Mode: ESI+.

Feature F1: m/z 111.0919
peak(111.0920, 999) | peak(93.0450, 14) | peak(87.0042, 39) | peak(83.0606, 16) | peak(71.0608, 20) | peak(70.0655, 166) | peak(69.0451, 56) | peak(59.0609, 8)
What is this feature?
Ion formula C6H11N2+; adduct and structure open. Confidence 1.00. tR 463 s.
Assigned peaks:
- 59.0609 C2H7N2+ (loss of C4H4)
- 69.0451 C3H5N2+ (loss of C3H6)
- 70.0655 C4H8N+ (loss of C2H3N)
- 71.0608 C3H7N2+ (loss of C3H4)
- 83.0606 C4H7N2+ (loss of C2H4)
- 111.0920 C6H11N2+ precursor

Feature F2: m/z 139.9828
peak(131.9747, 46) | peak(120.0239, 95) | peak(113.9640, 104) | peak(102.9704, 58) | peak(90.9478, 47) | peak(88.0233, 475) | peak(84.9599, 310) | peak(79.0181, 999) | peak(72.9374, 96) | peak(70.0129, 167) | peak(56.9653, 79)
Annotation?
Unknown. tR 500 s.

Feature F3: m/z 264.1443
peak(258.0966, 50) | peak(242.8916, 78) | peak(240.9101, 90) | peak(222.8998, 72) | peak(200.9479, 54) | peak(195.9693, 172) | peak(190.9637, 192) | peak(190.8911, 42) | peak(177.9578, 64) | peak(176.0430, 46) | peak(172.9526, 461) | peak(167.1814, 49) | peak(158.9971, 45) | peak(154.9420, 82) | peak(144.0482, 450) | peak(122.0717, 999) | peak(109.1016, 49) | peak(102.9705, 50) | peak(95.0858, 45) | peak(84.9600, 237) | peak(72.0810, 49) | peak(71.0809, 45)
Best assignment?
Unknown. tR 516 s.

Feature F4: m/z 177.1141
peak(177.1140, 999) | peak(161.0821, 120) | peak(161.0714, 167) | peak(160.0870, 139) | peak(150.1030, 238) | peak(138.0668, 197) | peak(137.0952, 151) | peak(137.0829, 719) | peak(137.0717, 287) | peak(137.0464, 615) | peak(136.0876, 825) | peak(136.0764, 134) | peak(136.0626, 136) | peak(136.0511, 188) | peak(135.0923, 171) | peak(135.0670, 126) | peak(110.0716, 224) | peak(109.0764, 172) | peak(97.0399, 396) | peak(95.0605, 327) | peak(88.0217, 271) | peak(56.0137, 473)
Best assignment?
Ion formula C9H13N4+; adduct and structure open. This ion alone may not settle the call. Confidence 0.92. tR 453 s.
Assigned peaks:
- 95.0605 C5H7N2+ (loss of C4H6N2)
- 109.0764 C6H9N2+ (loss of C3H4N2)
- 110.0716 C5H8N3+ (loss of C4H5N)
- 135.0670 C6H7N4+ (loss of C3H6)
- 135.0923 C8H11N2+ (loss of CH2N2)
- 136.0876 C7H10N3+ (loss of C2H3N)
- 137.0829 C6H9N4+ (loss of C3H4)
- 137.0952 C7H11N3+•
- 150.1030 C8H12N3+ (loss of HCN)
- 160.0870 C9H10N3+ (loss of NH3)
- 161.0821 C8H9N4+ (loss of CH4)
- 177.1140 C9H13N4+ precursor

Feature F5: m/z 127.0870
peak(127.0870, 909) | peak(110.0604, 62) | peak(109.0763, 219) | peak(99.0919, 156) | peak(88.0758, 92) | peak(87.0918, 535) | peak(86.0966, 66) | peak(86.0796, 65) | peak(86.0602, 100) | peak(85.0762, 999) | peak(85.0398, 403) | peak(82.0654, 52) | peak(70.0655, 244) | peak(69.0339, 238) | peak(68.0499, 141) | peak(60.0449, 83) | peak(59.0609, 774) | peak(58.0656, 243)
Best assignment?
Ion formula C6H11N2O+; adduct and structure open. Confidence 0.99. tR 462 s.
Assigned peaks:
- 58.0656 C3H8N+ (loss of C3H3NO)
- 59.0609 C2H7N2+ (loss of C4H4O)
- 60.0449 C2H6NO+ (loss of C4H5N)
- 68.0499 C4H6N+ (loss of C2H5NO)
- 69.0339 C4H5O+ (loss of C2H6N2)
- 70.0655 C4H8N+ (loss of C2H3NO)
- 82.0654 C5H8N+ (loss of CH3NO)
- 85.0398 C3H5N2O+ (loss of C3H6)
- 85.0762 C4H9N2+ (loss of C2H2O)
- 86.0602 C4H8NO+ (loss of C2H3N)
- 88.0758 C4H10NO+ (loss of C2HN)
- 99.0919 C5H11N2+ (loss of CO)
- 109.0763 C6H9N2+ (loss of H2O)
- 110.0604 C6H8NO+ (loss of NH3)
- 127.0870 C6H11N2O+ precursor

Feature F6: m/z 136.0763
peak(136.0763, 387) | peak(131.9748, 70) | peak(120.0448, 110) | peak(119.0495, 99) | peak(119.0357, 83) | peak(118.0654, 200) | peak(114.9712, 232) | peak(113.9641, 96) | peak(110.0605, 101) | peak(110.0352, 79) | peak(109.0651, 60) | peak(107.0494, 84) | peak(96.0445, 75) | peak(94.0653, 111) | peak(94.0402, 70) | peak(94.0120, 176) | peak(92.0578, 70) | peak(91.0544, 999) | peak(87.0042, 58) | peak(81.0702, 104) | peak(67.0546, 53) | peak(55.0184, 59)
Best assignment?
Ion formula C8H10NO+; adduct and structure open. Confidence 0.99. tR 518 s.
Assigned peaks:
- 55.0184 C3H3O+ (loss of C5H7N)
- 67.0546 C5H7+ (loss of C3H3NO)
- 81.0702 C6H9+ (loss of C2HNO)
- 91.0544 C7H7+ (loss of CH3NO)
- 94.0653 C6H8N+ (loss of C2H2O)
- 96.0445 C5H6NO+ (loss of C3H4)
- 107.0494 C7H7O+ (loss of CH3N)
- 109.0651 C7H9O+ (loss of HCN)
- 110.0605 C6H8NO+ (loss of C2H2)
- 118.0654 C8H8N+ (loss of H2O)
- 119.0495 C8H7O+ (loss of NH3)
- 120.0448 C7H6NO+ (loss of CH4)
- 136.0763 C8H10NO+ precursor

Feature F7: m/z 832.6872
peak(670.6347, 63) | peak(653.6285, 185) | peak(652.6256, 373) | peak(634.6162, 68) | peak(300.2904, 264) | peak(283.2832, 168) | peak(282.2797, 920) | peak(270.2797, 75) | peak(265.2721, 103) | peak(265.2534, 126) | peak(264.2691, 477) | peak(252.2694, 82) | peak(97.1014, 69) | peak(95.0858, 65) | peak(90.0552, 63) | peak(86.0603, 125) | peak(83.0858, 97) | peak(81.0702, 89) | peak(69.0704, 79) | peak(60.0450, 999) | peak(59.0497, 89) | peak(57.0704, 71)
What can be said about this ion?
Likely formula C47H93NO10 ([M+H]+, ion C47H94NO10+). Likely class: Sphingolipids. Confidence 0.98. tR 450 s.
Assigned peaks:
- 57.0704 C4H9+
- 59.0497 C3H7O+
- 60.0450 C2H6NO+
- 69.0704 C5H9+
- 81.0702 C6H9+
- 83.0858 C6H11+
- 86.0603 C4H8NO+
- 90.0552 C3H8NO2+
- 95.0858 C7H11+
- 97.1014 C7H13+
- 252.2694 C17H34N+
- 264.2691 C18H34N+
- 265.2534 C18H33O+
- 270.2797 C17H36NO+
- 282.2797 C18H36NO+
- 300.2904 C18H38NO2+
- 634.6162 C41H80NO3+ (loss of C6H14O7)
- 652.6256 C41H82NO4+ (loss of C6H12O6)
- 670.6347 C41H84NO5+ (loss of C6H10O5)

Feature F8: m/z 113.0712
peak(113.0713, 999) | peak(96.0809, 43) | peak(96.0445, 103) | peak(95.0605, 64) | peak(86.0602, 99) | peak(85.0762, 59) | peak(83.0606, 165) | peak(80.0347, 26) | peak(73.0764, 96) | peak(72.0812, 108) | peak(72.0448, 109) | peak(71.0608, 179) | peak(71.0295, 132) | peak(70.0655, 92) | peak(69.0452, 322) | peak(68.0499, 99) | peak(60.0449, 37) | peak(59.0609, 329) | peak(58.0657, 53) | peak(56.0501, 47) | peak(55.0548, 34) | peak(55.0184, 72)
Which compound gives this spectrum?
Ion formula C5H9N2O+; adduct and structure open. Confidence 0.97. tR 461 s.
Assigned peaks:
- 55.0184 C3H3O+ (loss of C2H6N2)
- 55.0548 C4H7+ (loss of CH2N2O)
- 56.0501 C3H6N+ (loss of C2H3NO)
- 58.0657 C3H8N+ (loss of C2HNO)
- 59.0609 C2H7N2+ (loss of C3H2O)
- 60.0449 C2H6NO+ (loss of C3H3N)
- 68.0499 C4H6N+ (loss of CH3NO)
- 69.0452 C3H5N2+ (loss of C2H4O)
- 70.0655 C4H8N+ (loss of HNCO)
- 71.0608 C3H7N2+ (loss of C2H2O)
- 72.0448 C3H6NO+ (loss of C2H3N)
- 83.0606 C4H7N2+ (loss of CH2O)
- 85.0762 C4H9N2+ (loss of CO)
- 86.0602 C4H8NO+ (loss of HCN)
- 95.0605 C5H7N2+ (loss of H2O)
- 96.0445 C5H6NO+ (loss of NH3)
- 113.0713 C5H9N2O+ precursor

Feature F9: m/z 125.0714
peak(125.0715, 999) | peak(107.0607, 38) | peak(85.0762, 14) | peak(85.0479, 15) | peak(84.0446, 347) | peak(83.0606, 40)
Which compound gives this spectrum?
Ion formula C6H9N2O+; adduct and structure open. Confidence 1.00. tR 461 s.
Assigned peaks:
- 83.0606 C4H7N2+ (loss of C2H2O)
- 84.0446 C4H6NO+ (loss of C2H3N)
- 107.0607 C6H7N2+ (loss of H2O)
- 125.0715 C6H9N2O+ precursor

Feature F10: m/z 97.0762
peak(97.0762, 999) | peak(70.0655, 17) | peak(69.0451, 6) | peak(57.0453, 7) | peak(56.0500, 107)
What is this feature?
Ion formula C5H9N2+; adduct and structure open. Confidence 1.00. tR 463 s.
Assigned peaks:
- 56.0500 C3H6N+ (loss of C2H3N)
- 57.0453 C2H5N2+ (loss of C3H4)
- 69.0451 C3H5N2+ (loss of C2H4)
- 70.0655 C4H8N+ (loss of HCN)
- 97.0762 C5H9N2+ precursor

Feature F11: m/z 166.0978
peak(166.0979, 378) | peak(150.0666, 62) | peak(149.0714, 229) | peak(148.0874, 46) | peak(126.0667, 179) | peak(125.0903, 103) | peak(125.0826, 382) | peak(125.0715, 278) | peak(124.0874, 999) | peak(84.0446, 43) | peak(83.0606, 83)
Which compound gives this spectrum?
Ion formula C8H12N3O+; adduct and structure open. Confidence 0.99. tR 459 s.
Assigned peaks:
- 83.0606 C4H7N2+ (loss of C4H5NO)
- 84.0446 C4H6NO+ (loss of C4H6N2)
- 124.0874 C6H10N3+ (loss of C2H2O)
- 125.0715 C6H9N2O+ (loss of C2H3N)
- 126.0667 C5H8N3O+ (loss of C3H4)
- 148.0874 C8H10N3+ (loss of H2O)
- 149.0714 C8H9N2O+ (loss of NH3)
- 150.0666 C7H8N3O+ (loss of CH4)
- 166.0979 C8H12N3O+ precursor

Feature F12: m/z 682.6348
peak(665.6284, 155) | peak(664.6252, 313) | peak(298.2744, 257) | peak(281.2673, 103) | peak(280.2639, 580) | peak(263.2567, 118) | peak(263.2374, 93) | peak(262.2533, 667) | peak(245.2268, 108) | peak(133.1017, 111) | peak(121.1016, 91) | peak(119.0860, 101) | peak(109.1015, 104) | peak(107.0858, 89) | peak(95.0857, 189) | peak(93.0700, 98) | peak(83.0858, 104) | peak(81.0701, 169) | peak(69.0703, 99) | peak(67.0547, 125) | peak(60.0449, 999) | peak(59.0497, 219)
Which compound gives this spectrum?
Likely formula C42H83NO5 ([M+H]+, ion C42H84NO5+). Confidence 0.99. tR 452 s.
Assigned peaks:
- 59.0497 C3H7O+
- 60.0449 C2H6NO+
- 67.0547 C5H7+
- 69.0703 C5H9+
- 81.0701 C6H9+
- 83.0858 C6H11+
- 93.0700 C7H9+
- 95.0857 C7H11+
- 107.0858 C8H11+
- 109.1015 C8H13+
- 119.0860 C9H11+
- 121.1016 C9H13+
- 133.1017 C10H13+
- 245.2268 C18H29+
- 262.2533 C18H32N+
- 263.2374 C18H31O+
- 280.2639 C18H34NO+
- 298.2744 C18H36NO2+
- 664.6252 C42H82NO4+ (loss of H2O)

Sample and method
Sample origin: Mus musculus
Instrument: Q Exactive
Preparation in this study: Fecal extracts analysed by untargeted LC-MS/MS on a Q Exactive; raw data converted to mzXML and processed with GNPS and MZmine feature detection.
Material: feces
Data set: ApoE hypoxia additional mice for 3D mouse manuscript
